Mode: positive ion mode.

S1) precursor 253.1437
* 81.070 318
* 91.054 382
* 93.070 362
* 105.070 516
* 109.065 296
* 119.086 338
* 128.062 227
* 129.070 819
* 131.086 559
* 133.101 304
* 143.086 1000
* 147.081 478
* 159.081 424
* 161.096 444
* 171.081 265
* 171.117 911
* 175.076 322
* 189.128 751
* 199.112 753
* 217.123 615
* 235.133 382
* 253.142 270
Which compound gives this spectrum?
Main product ions: 217.123 C14H17O2+, 199.112 C14H15O+, 189.128 C13H17O+, 171.117 C13H15+, 143.086 C11H11+, 129.070 C10H9+. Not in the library, but it fragments like Isolactarorufin (CC1(C)CC2C(C1)C(C)(O)C13CC1(COC3=O)C2O) offset by -14.0157 = -CH2. (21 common, 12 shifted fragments) That gives C14H20O4 ([M+H]+). Probably one CH2 fewer (demethylated form or lower homolog); the site is not known. Treat the relationship as a lead only. tR 8.9 min.

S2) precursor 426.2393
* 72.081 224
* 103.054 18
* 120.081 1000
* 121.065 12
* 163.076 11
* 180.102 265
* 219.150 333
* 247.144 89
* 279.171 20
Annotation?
Fragment formulas: 219.150 C13H19N2O+, 180.102 C10H14NO2+, 120.081 C8H10N+. C24H32N3O4+; most likely C24H31N3O4 as [M+H]+. No structure assigned. Likely class: Polypeptides. tR 8.7 min.
Possible structures for C24H31N3O4 [M+H]+ (probability): COC(=O)C(Cc1ccccc1)NC(=O)C(NC(=O)C(N)Cc1ccccc1)C(C)C (in silico) (0.15) | none of these (0.85)

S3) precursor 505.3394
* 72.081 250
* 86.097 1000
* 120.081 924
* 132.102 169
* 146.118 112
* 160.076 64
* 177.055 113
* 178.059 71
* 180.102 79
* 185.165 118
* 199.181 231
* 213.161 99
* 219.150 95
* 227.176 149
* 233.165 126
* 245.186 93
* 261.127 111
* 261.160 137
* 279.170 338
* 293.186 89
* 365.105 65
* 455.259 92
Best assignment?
Main product ions: 279.170 C15H23N2O3+, 120.081 C8H10N+, 86.097 C5H12N+, 72.081 C4H10N+. C27H45N4O5+; most likely C27H44N4O5 as [M+H]+. No structure assigned. Likely class: Polypeptides. tR 8.9 min.

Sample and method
Study organism: Solanum lycopersicum
MS platform: Q Exactive
Run details: method: Scherzo column, positive ESI, Q Exactive; extract: methanol-water (1:1)
Study: Tomato Endophyte Positive Mode
Tags: Tomato, Endophyte
MassIVE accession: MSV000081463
